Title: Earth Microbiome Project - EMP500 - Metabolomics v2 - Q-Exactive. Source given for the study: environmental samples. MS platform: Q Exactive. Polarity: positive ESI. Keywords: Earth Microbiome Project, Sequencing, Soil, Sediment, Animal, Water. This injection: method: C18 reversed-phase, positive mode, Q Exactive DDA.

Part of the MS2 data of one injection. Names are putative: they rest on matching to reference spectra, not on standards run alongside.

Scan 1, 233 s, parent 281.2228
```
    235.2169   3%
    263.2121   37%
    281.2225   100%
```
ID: Ion C16H29N2O2+, likely [M+H]+ of C16H28N2O2; structure open.
Peaks: 281.2225: C16H29N2O2+ (precursor); 263.2121: C16H27N2O+ loss of H2O; 235.2169: C15H27N2+ loss of CH2O2

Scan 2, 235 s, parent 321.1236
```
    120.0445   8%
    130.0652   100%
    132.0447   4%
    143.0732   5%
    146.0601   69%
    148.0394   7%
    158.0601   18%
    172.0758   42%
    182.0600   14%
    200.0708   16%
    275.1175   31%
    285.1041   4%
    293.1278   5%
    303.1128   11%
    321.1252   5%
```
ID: Ion C19H17N2O3+, likely [M+H]+ of C19H16N2O3; structure open.
Peaks: 321.1252: C19H17N2O3+ (precursor); 303.1128: C19H15N2O2+ loss of H2O; 293.1278: C18H17N2O2+ loss of CO; 275.1175: C18H15N2O+ loss of CH2O2; 200.0708: C12H10NO2+ loss of C7H7NO; 182.0600: C12H8NO+ loss of C7H9NO2; 172.0758: C11H10NO+ loss of C8H7NO2; 158.0601: C10H8NO+ loss of C9H9NO2; 148.0394: C8H6NO2+ loss of C11H11NO; 146.0601: C9H8NO+ loss of C10H9NO2; 132.0447: C8H6NO+ loss of C11H11NO2; 130.0652: C9H8N+ loss of C10H9NO3; 120.0445: C7H6NO+
Chance of each structure for C19H16N2O3 [M+H]+: 10% O=C(CC1C(=O)Nc2ccccc21)CC1C(=O)Nc2ccccc21; 5% 3-[2-(1H-indol-3-yl)-3-oxo-1H-indol-2-yl]propanoic acid, O=C(O)CCC1(c2c[nH]c3ccccc23)Nc2ccccc2C1=O; 3% O=C(Cc1c[nH]c2ccccc12)CC1(O)C(=O)Nc2ccccc21 (in silico); 82% not listed

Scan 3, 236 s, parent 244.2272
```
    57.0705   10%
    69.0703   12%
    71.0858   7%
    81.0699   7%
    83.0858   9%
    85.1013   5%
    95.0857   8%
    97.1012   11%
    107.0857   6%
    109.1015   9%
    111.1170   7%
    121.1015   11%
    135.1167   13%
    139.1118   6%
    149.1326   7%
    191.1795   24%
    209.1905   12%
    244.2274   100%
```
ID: The ion is C14H30NO2+. Class: Fatty Acyls.
Peaks: 244.2274: C14H30NO2+ (precursor); 209.1905: C14H25O+ loss of H2O + NH3; 191.1795: C14H23+ loss of 2 H2O + NH3; 149.1326: C11H17+ loss of C3H13NO2; 111.1170: C8H15+ loss of C6H15NO2; 109.1015: C8H13+ loss of C6H17NO2; 107.0857: C8H11+ loss of C6H19NO2; 97.1012: C7H13+ loss of C7H17NO2; 95.0857: C7H11+ loss of C7H19NO2; 85.1013: C6H13+ loss of C8H17NO2; 83.0858: C6H11+ loss of C8H19NO2; 81.0699: C6H9+ loss of C8H21NO2; 71.0858: C5H11+ loss of C9H19NO2; 69.0703: C5H9+ loss of C9H21NO2; 57.0705: C4H9+ loss of C10H21NO2

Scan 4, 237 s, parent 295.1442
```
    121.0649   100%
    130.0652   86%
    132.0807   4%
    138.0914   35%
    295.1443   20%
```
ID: The ion is C18H19N2O2+. Class: Indoles and derivatives.
Peaks: 295.1443: C18H19N2O2+ (precursor); 138.0914: C8H12NO+ loss of C10H7NO; 130.0652: C9H8N+ loss of C9H11NO2; 121.0649: C8H9O+ loss of C10H10N2O

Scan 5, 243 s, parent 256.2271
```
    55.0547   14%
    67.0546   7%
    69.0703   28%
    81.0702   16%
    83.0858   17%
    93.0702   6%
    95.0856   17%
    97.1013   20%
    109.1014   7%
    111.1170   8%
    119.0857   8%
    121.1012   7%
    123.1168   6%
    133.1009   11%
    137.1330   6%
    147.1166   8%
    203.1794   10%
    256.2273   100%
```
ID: The ion is C15H30NO2+.
Peaks: 256.2273: C15H30NO2+ (precursor); 203.1794: C15H23+ loss of 2 H2O + NH3; 137.1330: C10H17+ loss of C5H13NO2; 133.1009: C10H13+ loss of C5H17NO2; 123.1168: C9H15+ loss of C6H15NO2; 119.0857: C9H11+ loss of C6H19NO2; 111.1170: C8H15+ loss of C7H15NO2; 109.1014: C8H13+ loss of C7H17NO2; 97.1013: C7H13+ loss of C8H17NO2; 95.0856: C7H11+ loss of C8H19NO2; 93.0702: C7H9+ loss of C8H21NO2; 83.0858: C6H11+ loss of C9H19NO2; 81.0702: C6H9+ loss of C9H21NO2; 69.0703: C5H9+ loss of C10H21NO2; 67.0546: C5H7+ loss of C10H23NO2; 55.0547: C4H7+

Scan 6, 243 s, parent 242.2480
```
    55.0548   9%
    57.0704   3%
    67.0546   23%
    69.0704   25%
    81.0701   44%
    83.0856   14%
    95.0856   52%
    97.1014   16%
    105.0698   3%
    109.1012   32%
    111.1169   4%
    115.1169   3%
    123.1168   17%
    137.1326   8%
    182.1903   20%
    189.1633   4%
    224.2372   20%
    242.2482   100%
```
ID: Ion C15H32NO+, likely [M+H]+ of C15H31NO; structure open.
Peaks: 242.2482: C15H32NO+ (precursor); 224.2372: C15H30N+ loss of H2O; 182.1903: C12H24N+ loss of C3H8O; 123.1168: C9H15+ loss of C6H17NO; 111.1169: C8H15+ loss of C7H17NO; 109.1012: C8H13+ loss of C7H19NO; 97.1014: C7H13+ loss of C8H19NO; 95.0856: C7H11+ loss of C8H21NO; 83.0856: C6H11+ loss of C9H21NO; 81.0701: C6H9+ loss of C9H23NO; 69.0704: C5H9+ loss of C10H23NO; 67.0546: C5H7+ loss of C10H25NO; 57.0704: C4H9+ loss of C11H23NO; 55.0548: C4H7+ loss of C11H25NO

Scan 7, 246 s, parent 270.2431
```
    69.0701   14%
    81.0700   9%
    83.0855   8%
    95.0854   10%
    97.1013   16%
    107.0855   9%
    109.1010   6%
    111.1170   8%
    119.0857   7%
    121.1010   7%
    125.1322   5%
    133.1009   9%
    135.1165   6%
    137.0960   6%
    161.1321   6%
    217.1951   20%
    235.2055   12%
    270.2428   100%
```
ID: The ion is C16H32NO2+.
Peaks: 270.2428: C16H32NO2+ (precursor); 235.2055: C16H27O+ loss of H2O + NH3; 217.1951: C16H25+ loss of 2 H2O + NH3; 137.0960: C9H13O+ loss of C7H19NO; 135.1165: C10H15+ loss of C6H17NO2; 133.1009: C10H13+ loss of C6H19NO2; 125.1322: C9H17+ loss of C7H15NO2; 119.0857: C9H11+ loss of C7H21NO2; 111.1170: C8H15+ loss of C8H17NO2; 109.1010: C8H13+ loss of C8H19NO2; 107.0855: C8H11+ loss of C8H21NO2; 97.1013: C7H13+ loss of C9H19NO2; 95.0854: C7H11+ loss of C9H21NO2; 83.0855: C6H11+ loss of C10H21NO2; 81.0700: C6H9+ loss of C10H23NO2; 69.0701: C5H9+

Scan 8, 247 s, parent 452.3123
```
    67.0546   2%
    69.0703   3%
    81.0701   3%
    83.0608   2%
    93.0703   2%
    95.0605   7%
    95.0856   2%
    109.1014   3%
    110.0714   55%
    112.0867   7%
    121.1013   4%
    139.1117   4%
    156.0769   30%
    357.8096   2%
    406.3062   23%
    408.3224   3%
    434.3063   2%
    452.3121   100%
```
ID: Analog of FA 14:1 amide of histidine; mass difference +88.0524, +C4H8O2. Formula C24H41N3O5, [M+H]+. The formula is firmer than the structure.
Peaks: 452.3121: C24H42N3O5+ (precursor); 406.3062: C23H40N3O3+ loss of CH2O2; 156.0769: C6H10N3O2+; 110.0714: C5H8N3+; 95.0856: C7H11+; 95.0605: C5H7N2+; 83.0608: C4H7N2+; 69.0703: C5H9+

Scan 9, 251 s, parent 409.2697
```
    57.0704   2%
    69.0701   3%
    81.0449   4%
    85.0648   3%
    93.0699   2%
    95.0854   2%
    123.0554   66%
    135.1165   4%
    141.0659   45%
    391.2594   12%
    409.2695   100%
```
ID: Best ion formula, uncertain: C22H37N2O5+.
Peaks: 409.2695: C22H37N2O5+ (precursor); 391.2594: C22H35N2O4+ loss of H2O; 141.0659: C6H9N2O2+; 135.1165: C10H15+; 123.0554: C6H7N2O+; 85.0648: C5H9O+; 81.0449: C4H5N2+; 69.0701: C5H9+

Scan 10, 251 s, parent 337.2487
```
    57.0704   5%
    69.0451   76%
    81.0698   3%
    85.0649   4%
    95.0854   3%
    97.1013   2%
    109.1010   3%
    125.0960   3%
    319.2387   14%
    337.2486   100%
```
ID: Ion C19H33N2O3+, likely [M+H]+ of C19H32N2O3; structure open.
Peaks: 337.2486: C19H33N2O3+ (precursor); 319.2387: C19H31N2O2+ loss of H2O; 95.0854: C7H11+; 85.0649: C5H9O+; 81.0698: C6H9+; 69.0451: C3H5N2+; 57.0704: C4H9+

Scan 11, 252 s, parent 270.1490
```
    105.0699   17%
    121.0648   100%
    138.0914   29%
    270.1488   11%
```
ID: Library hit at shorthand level: FA 9:4 amide of tyramine | C17H19NO2 | [M+H]+. Belongs to N-acyl amide.
Peaks: 270.1488: C17H20NO2+ (precursor); 138.0914: C8H12NO+ loss of C9H8O; 121.0648: C8H9O+ loss of C9H11NO; 105.0699: C8H9+ loss of C9H11NO2

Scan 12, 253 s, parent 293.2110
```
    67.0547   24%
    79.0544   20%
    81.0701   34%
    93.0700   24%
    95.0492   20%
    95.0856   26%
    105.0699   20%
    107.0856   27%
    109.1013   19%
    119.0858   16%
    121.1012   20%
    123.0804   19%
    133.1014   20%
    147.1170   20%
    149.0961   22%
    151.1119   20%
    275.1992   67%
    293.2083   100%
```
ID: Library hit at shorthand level: FA 18:2;O3 | C18H32O5 | [M+H-2H2O]+. The places of the oxygens and of any double bond are not determined. Compound class: fatty acid.
Peaks: 293.2083: C18H29O3+ (precursor); 151.1119: C10H15O+ loss of C8H14O2; 149.0961: C10H13O+ loss of C8H16O2; 147.1170: C11H15+ loss of C7H14O3; 133.1014: C10H13+ loss of C8H16O3; 123.0804: C8H11O+ loss of C10H18O2; 119.0858: C9H11+ loss of C9H18O3; 109.1013: C8H13+ loss of C10H16O3; 107.0856: C8H11+ loss of C10H18O3; 105.0699: C8H9+ loss of C10H20O3; 95.0856: C7H11+ loss of C11H18O3; 95.0492: C6H7O+ loss of C12H22O2; 93.0700: C7H9+; 81.0701: C6H9+; 79.0544: C6H7+; 67.0547: C5H7+

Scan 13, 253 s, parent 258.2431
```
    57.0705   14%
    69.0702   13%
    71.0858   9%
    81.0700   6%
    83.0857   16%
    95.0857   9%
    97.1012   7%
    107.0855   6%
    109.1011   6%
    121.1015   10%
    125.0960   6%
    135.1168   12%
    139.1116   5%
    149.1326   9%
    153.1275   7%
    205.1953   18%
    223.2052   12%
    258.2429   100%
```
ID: The ion is C15H32NO2+. Class: Fatty Acyls.
Peaks: 258.2429: C15H32NO2+ (precursor); 223.2052: C15H27O+ loss of H2O + NH3; 205.1953: C15H25+ loss of 2 H2O + NH3; 139.1116: C9H15O+ loss of C6H17NO; 135.1168: C10H15+ loss of C5H17NO2; 125.0960: C8H13O+ loss of C7H19NO; 109.1011: C8H13+ loss of C7H19NO2; 107.0855: C8H11+ loss of C7H21NO2; 97.1012: C7H13+ loss of C8H19NO2; 95.0857: C7H11+ loss of C8H21NO2; 83.0857: C6H11+ loss of C9H21NO2; 81.0700: C6H9+ loss of C9H23NO2; 71.0858: C5H11+ loss of C10H21NO2; 69.0702: C5H9+ loss of C10H23NO2; 57.0705: C4H9+

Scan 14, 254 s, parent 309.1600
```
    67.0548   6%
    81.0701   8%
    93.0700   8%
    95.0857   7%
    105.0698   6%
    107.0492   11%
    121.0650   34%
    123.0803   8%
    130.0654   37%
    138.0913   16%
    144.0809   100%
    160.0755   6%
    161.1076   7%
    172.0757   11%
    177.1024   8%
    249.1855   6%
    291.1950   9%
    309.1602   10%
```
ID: Ion C19H21N2O2+, likely [M+H]+ of C19H20N2O2; structure open.
Peaks: 309.1602: C19H21N2O2+ (precursor); 177.1024: C10H13N2O+ loss of C9H8O; 172.0757: C11H10NO+ loss of C8H11NO; 161.1076: C10H13N2+ loss of C9H8O2; 160.0755: C10H10NO+ loss of C9H11NO; 144.0809: C10H10N+ loss of C9H11NO2; 138.0913: C8H12NO+ loss of C11H9NO; 130.0654: C9H8N+ loss of C10H13NO2; 123.0803: C8H11O+ loss of C11H10N2O; 121.0650: C8H9O+ loss of C11H12N2O; 107.0492: C7H7O+; 105.0698: C8H9+; 95.0857: C7H11+; 93.0700: C7H9+; 81.0701: C6H9+; 67.0548: C5H7+

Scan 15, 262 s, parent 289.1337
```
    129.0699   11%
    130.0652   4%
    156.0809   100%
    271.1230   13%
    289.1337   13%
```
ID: The ion is C19H17N2O+. Class: Indoles and derivatives.
Peaks: 289.1337: C19H17N2O+ (precursor); 271.1230: C19H15N2+ loss of H2O; 156.0809: C11H10N+ loss of C8H7NO; 129.0699: C10H9+ loss of C9H8N2O

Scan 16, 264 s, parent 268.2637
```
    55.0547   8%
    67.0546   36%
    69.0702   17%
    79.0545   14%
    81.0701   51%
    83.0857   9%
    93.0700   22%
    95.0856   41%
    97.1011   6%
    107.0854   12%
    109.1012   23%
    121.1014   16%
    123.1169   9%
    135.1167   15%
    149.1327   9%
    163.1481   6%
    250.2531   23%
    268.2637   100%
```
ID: Ion C17H34NO+, likely [M+H]+ of C17H33NO; structure open.
Peaks: 268.2637: C17H34NO+ (precursor); 250.2531: C17H32N+ loss of H2O; 135.1167: C10H15+ loss of C7H19NO; 123.1169: C9H15+ loss of C8H19NO; 109.1012: C8H13+ loss of C9H21NO; 107.0854: C8H11+ loss of C9H23NO; 97.1011: C7H13+ loss of C10H21NO; 95.0856: C7H11+ loss of C10H23NO; 93.0700: C7H9+ loss of C10H25NO; 83.0857: C6H11+ loss of C11H23NO; 81.0701: C6H9+ loss of C11H25NO; 79.0545: C6H7+ loss of C11H27NO; 69.0702: C5H9+ loss of C12H25NO; 67.0546: C5H7+; 55.0547: C4H7+

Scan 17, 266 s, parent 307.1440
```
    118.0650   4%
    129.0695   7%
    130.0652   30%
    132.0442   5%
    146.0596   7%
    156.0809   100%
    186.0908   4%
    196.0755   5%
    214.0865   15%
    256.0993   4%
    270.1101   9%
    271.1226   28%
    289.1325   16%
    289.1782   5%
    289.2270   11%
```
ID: Ion C19H19N2O2+, likely [M+H]+ of C19H18N2O2; structure open.
Peaks: 271.1226: C19H15N2+ loss of 2 H2O; 214.0865: C13H12NO2+ loss of C6H7N; 196.0755: C13H10NO+ loss of C6H9NO; 186.0908: C12H12NO+ loss of C7H7NO; 156.0809: C11H10N+ loss of C8H9NO2; 146.0596: C9H8NO+ loss of C10H11NO; 132.0442: C8H6NO+ loss of C11H13NO; 130.0652: C9H8N+ loss of C10H11NO2; 129.0695: C10H9+ loss of C9H10N2O2; 118.0650: C8H8N+ loss of C11H11NO2

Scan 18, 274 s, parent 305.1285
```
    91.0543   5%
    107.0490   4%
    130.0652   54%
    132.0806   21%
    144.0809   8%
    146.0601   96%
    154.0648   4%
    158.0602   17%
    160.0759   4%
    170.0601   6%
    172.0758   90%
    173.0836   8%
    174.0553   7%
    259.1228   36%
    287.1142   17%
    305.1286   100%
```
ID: Ion C19H17N2O2+, likely [M+H]+ of C19H16N2O2; structure open. Class: Indoles and derivatives.
Peaks: 305.1286: C19H17N2O2+ (precursor); 259.1228: C18H15N2+ loss of CH2O2; 174.0553: C10H8NO2+ loss of C9H9N; 172.0758: C11H10NO+ loss of C8H7NO; 170.0601: C11H8NO+ loss of C8H9NO; 160.0759: C10H10NO+ loss of C9H7NO; 158.0602: C10H8NO+ loss of C9H9NO; 154.0648: C11H8N+ loss of C8H9NO2; 146.0601: C9H8NO+ loss of C10H9NO; 144.0809: C10H10N+ loss of C9H7NO2; 132.0806: C9H10N+ loss of C10H7NO2; 130.0652: C9H8N+ loss of C10H9NO2; 91.0543: C7H7+
Chance of each structure for C19H16N2O2 [M+H]+: 8% O=C(Cc1c[nH]c2ccccc12)Cc1c[nH]c2ccc(O)cc12 (in silico); 4% O=C(Cc1c[nH]c2ccccc12)OCc1c[nH]c2ccccc12 (in silico); 88% not listed

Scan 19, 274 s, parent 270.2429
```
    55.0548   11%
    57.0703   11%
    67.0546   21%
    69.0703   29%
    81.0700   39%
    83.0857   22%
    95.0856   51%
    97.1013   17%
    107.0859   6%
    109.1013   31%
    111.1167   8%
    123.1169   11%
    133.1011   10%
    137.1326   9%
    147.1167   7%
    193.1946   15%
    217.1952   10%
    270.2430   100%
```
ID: The ion is C16H32NO2+.
Peaks: 270.2430: C16H32NO2+ (precursor); 217.1952: C16H25+ loss of 2 H2O + NH3; 193.1946: C14H25+ loss of C2H7NO2; 147.1167: C11H15+ loss of C5H17NO2; 137.1326: C10H17+ loss of C6H15NO2; 133.1011: C10H13+ loss of C6H19NO2; 123.1169: C9H15+ loss of C7H17NO2; 111.1167: C8H15+ loss of C8H17NO2; 109.1013: C8H13+ loss of C8H19NO2; 107.0859: C8H11+ loss of C8H21NO2; 97.1013: C7H13+ loss of C9H19NO2; 95.0856: C7H11+ loss of C9H21NO2; 83.0857: C6H11+ loss of C10H21NO2; 81.0700: C6H9+ loss of C10H23NO2; 69.0703: C5H9+; 67.0546: C5H7+; 57.0703: C4H9+; 55.0548: C4H7+

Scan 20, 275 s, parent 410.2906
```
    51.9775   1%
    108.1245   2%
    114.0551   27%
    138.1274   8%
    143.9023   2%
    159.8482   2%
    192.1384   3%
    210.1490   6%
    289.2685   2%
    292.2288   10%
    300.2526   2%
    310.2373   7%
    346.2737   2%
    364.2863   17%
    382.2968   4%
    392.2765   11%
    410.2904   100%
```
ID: The ion is C23H40NO5+.
Peaks: 410.2904: C23H40NO5+ (precursor); 346.2737: C22H36NO2+ loss of CH2O2 + H2O; 310.2373: C18H32NO3+ loss of C5H8O2; 300.2526: C17H34NO3+ loss of C6H6O2; 210.1490: C12H20NO2+; 192.1384: C12H18NO+; 138.1274: C9H16N+; 114.0551: C5H8NO2+

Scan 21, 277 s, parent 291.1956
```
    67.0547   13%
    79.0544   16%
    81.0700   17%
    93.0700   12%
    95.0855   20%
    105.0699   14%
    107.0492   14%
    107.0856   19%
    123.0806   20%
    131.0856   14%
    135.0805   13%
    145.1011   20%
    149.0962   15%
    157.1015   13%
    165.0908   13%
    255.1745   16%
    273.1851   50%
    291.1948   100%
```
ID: Level 3: related to the [M+H]+ ion of 8-[3-oxo-2-[(E)-pent-2-enyl]cyclopenten-1-yl]octanoic acid, CCC=CCC1=C(CCCCCCCC(=O)O)CCC1=O, with -H2 (-2.0157 Da). Formula C18H26O3, [M+H]+. Probably two fewer hydrogens (one more ring or double bond); the site is not known. The scaffold is a hypothesis.
Peaks: 291.1948: C18H27O3+ (precursor); 273.1851: C18H25O2+ loss of H2O; 255.1745: C18H23O+ loss of 2 H2O; 157.1015: C12H13+ loss of C6H14O3; 149.0962: C10H13O+ loss of C8H14O2; 145.1011: C11H13+ loss of C7H14O3; 135.0805: C9H11O+ loss of C9H16O2; 131.0856: C10H11+ loss of C8H16O3; 123.0806: C8H11O+ loss of C10H16O2; 107.0856: C8H11+ loss of C10H16O3; 107.0492: C7H7O+ loss of C11H20O2; 105.0699: C8H9+ loss of C10H18O3; 95.0855: C7H11+ loss of C11H16O3; 93.0700: C7H9+ loss of C11H18O3; 81.0700: C6H9+; 79.0544: C6H7+

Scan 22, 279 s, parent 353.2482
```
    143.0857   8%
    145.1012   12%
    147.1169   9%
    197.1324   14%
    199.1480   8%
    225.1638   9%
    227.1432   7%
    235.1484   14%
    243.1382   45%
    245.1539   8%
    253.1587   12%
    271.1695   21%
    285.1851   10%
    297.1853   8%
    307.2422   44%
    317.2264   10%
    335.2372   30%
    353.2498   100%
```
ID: No annotation.

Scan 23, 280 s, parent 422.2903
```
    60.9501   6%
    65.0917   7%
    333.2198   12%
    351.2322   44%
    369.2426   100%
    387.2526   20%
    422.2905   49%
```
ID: The ion is C24H40NO5+. Class: Steroids and steroid derivatives.
Peaks: 422.2905: C24H40NO5+ (precursor); 387.2526: C24H35O4+ loss of H2O + NH3; 369.2426: C24H33O3+ loss of 2 H2O + NH3; 351.2322: C24H31O2+ loss of H9NO3
Chance of each structure for C24H36O5 [M+NH4]+: 13% 6,7-diketolithocholic acid, CC(CCC(=O)O)C1CCC2C3C(=O)C(=O)C4CC(O)CCC4(C)C3CCC12C; 11% 3a-7,12-diketo-cholanic-acid, CC(CCC(=O)O)C1CCC2C3C(=O)CC4CC(O)CCC4(C)C3CC(=O)C12C; 76% not listed

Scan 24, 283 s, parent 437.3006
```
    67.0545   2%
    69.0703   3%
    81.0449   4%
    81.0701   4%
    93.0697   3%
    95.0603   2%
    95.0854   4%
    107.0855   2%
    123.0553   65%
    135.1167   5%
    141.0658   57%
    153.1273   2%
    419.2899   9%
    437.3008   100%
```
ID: Ion C24H41N2O5+, likely [M+H]+ of C24H40N2O5; structure open.
Peaks: 437.3008: C24H41N2O5+ (precursor); 419.2899: C24H39N2O4+ loss of H2O; 141.0658: C6H9N2O2+; 135.1167: C10H15+; 123.0553: C6H7N2O+; 95.0854: C7H11+; 93.0697: C7H9+; 81.0701: C6H9+; 81.0449: C4H5N2+; 69.0703: C5H9+

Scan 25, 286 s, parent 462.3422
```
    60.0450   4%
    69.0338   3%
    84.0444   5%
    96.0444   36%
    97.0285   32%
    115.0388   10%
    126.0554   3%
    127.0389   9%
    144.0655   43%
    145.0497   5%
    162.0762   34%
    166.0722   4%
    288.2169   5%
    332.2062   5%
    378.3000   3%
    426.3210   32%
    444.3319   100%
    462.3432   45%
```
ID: Ion C24H48NO7+, likely [M+H]+ of C24H47NO7; structure open.
Peaks: 462.3432: C24H48NO7+ (precursor); 444.3319: C24H46NO6+ loss of H2O; 426.3210: C24H44NO5+ loss of 2 H2O; 332.2062: C16H30NO6+ loss of C8H18O; 288.2169: C15H30NO4+ loss of C9H18O3; 162.0762: C6H12NO4+; 145.0497: C6H9O4+; 144.0655: C6H10NO3+; 127.0389: C6H7O3+; 115.0388: C5H7O3+; 97.0285: C5H5O2+; 96.0444: C5H6NO+; 84.0444: C4H6NO+; 60.0450: C2H6NO+

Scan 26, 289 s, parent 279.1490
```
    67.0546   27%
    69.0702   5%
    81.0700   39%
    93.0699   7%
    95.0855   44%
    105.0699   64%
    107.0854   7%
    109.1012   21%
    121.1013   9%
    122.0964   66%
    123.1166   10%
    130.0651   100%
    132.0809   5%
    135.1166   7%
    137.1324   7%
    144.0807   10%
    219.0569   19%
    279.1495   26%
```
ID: Ion C18H19N2O+, likely [M+H]+ of C18H18N2O; structure open. Class: Indoles and derivatives.
Peaks: 279.1495: C18H19N2O+ (precursor); 144.0807: C10H10N+ loss of C8H9NO; 135.1166: C10H15+ loss of C8H4N2O; 132.0809: C9H10N+ loss of C9H9NO; 130.0651: C9H8N+ loss of C9H11NO; 122.0964: C8H12N+ loss of C10H7NO; 109.1012: C8H13+ loss of C10H6N2O; 107.0854: C8H11+ loss of C10H8N2O; 105.0699: C8H9+ loss of C10H10N2O; 95.0855: C7H11+ loss of C11H8N2O; 93.0699: C7H9+ loss of C11H10N2O; 81.0700: C6H9+ loss of C12H10N2O; 69.0702: C5H9+; 67.0546: C5H7+
Chance of each structure for C18H18N2O [M+H]+: 18% 2-(1H-indol-3-yl)-N-(2-phenylethyl)acetamide, O=C(Cc1c[nH]c2ccccc12)NCCc1ccccc1 (in silico); 82% not listed

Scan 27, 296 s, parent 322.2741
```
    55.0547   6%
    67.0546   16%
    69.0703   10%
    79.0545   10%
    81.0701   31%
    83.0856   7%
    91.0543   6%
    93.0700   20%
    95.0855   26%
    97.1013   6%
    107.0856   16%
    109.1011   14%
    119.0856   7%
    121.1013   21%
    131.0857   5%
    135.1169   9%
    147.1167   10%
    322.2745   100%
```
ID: The ion is C20H36NO2+.
Peaks: 322.2745: C20H36NO2+ (precursor); 147.1167: C11H15+ loss of C9H21NO2; 135.1169: C10H15+ loss of C10H21NO2; 131.0857: C10H11+ loss of C10H25NO2; 119.0856: C9H11+; 109.1011: C8H13+; 107.0856: C8H11+; 97.1013: C7H13+; 95.0855: C7H11+; 93.0700: C7H9+; 91.0543: C7H7+; 83.0856: C6H11+; 81.0701: C6H9+; 79.0545: C6H7+; 69.0703: C5H9+; 67.0546: C5H7+; 55.0547: C4H7+

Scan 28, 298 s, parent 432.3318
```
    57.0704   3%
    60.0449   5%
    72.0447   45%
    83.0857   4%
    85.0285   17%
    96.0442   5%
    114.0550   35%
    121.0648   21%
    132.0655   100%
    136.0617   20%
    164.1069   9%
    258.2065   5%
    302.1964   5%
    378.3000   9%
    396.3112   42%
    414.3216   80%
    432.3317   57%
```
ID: Ion C23H46NO6+, likely [M+H]+ of C23H45NO6; structure open.
Peaks: 432.3317: C23H46NO6+ (precursor); 414.3216: C23H44NO5+ loss of H2O; 396.3112: C23H42NO4+ loss of 2 H2O; 378.3000: C23H40NO3+ loss of 3 H2O; 302.1964: C15H28NO5+ loss of C8H18O; 258.2065: C14H28NO3+ loss of C9H18O3; 164.1069: C10H14NO+; 132.0655: C5H10NO3+; 121.0648: C8H9O+; 114.0550: C5H8NO2+; 96.0442: C5H6NO+; 85.0285: C4H5O2+; 72.0447: C3H6NO+; 60.0449: C2H6NO+

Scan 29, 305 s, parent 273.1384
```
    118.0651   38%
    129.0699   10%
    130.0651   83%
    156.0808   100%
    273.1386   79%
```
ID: Ion C19H17N2+, likely [M+H]+ of C19H16N2; structure open.
Peaks: 273.1386: C19H17N2+ (precursor); 156.0808: C11H10N+ loss of C8H7N; 130.0651: C9H8N+ loss of C10H9N; 129.0699: C10H9+ loss of C9H8N2; 118.0651: C8H8N+ loss of C11H9N
Chance of each structure for C19H16N2 [M+H]+: 7% CC=C(c1c[nH]c2ccccc12)c1c[nH]c2ccccc12 (in silico); 3% CC(=Cc1c[nH]c2ccccc12)c1c[nH]c2ccccc12 (in silico); 90% not listed
